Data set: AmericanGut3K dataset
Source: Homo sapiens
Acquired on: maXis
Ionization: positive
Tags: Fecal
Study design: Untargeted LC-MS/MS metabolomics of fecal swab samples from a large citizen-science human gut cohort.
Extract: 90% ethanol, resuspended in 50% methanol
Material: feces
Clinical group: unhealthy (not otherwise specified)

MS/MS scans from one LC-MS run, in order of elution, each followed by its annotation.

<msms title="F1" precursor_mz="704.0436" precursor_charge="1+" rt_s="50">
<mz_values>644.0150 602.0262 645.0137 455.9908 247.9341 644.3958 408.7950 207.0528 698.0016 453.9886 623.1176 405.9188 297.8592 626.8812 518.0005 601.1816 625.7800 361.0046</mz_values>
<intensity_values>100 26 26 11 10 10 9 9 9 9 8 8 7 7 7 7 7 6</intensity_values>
<assignment>"C17H19ClF2N2O20+•" "" "C16H18ClF2N3O20+•" "" "" "" "" "C7H12ClN2O3+" "" "" "" "" "" "" "" "" "" ""</assignment>
</msms>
Ion C19H22ClF3N3O20+; neutral C19H21ClF3N3O20, RDBE 9; structure open.

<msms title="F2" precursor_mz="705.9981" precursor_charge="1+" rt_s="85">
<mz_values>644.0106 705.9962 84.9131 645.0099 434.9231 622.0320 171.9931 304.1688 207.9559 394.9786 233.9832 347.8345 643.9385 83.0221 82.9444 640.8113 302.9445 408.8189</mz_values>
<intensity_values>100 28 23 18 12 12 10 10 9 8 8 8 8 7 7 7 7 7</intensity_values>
<assignment>"" "C21H24Cl2FKNO18+ (precursor)" "" "C19H22ClFKNO18+•" "" "" "" "" "" "" "" "" "" "" "CHCl2+" "" "" ""</assignment>
</msms>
Formula only (level 4): C21H24Cl2FNO18, [M+K]+.

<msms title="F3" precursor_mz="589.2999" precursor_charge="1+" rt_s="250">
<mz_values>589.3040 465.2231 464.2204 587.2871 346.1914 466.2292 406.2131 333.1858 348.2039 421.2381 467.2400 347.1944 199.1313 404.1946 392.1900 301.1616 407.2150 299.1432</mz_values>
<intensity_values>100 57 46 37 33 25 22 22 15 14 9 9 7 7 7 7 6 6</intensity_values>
<assignment>"C33H41N4O6+ (precursor)" "C26H31N3O5+•" "C31H30NO3+" "" "C22H24N3O+" "" "" "" "C19H28N2O4+•" "" "" "" "" "C24H26N3O3+" "" "C13H23N3O5+•" "" "C22H19O+"</assignment>
</msms>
Ion C33H41N4O6+, likely [M+H]+ of C33H40N4O6; structure open. Likely class: Tetrapyrroles and derivatives. Confidence 0.95.
Possible structures for C33H40N4O6 [M+H]+ (probability): 0.11 CC=C1C(=Cc2[nH]c(C=C3N=C(CC4NC(=O)C(CC)=C4C)C(C)=C3CCC(=O)O)c(CCC(=O)O)c2C)NC(=O)C1C (in silico) | 0.89 none of these

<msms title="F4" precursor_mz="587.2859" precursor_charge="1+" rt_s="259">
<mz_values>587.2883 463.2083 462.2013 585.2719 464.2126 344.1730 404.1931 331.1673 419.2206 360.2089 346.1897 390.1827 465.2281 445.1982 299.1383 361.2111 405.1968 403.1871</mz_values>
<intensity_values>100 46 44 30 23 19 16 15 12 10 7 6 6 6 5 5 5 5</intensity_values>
<assignment>"C33H39N4O6+ (precursor)" "C26H29N3O5+•" "C26H28N3O5+" "" "" "C19H24N2O4+•" "C21H28N2O6+•" "" "" "C25H28O2+•" "C22H24N3O+" "" "" "" "C17H19N2O3+" "" "" "C21H27N2O6+"</assignment>
</msms>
Ion C33H39N4O6+, likely [M+H]+ of C33H38N4O6; structure open. Likely class: Tetrapyrroles and derivatives. Confidence 0.94.
Possible structures for C33H38N4O6 [M+H]+ (probability): 0.30 C=CC1=C(C)C(Cc2[nH]c(C=c3[nH]c(=CC4=NC(=O)C(C)C4=CC)c(C)c3CCC(=O)O)c(CCC(=O)O)c2C)NC1=O | 0.70 none of these

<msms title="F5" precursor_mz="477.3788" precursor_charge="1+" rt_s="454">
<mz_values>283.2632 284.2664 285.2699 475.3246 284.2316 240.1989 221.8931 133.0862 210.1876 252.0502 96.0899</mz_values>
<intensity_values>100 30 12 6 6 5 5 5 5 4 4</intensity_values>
<assignment>"C18H35O2+" "" "" "" "" "" "" "" "" "" ""</assignment>
</msms>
Composition C26H53O7+; not identified further. This ion alone may not settle the call. Confidence 0.94.
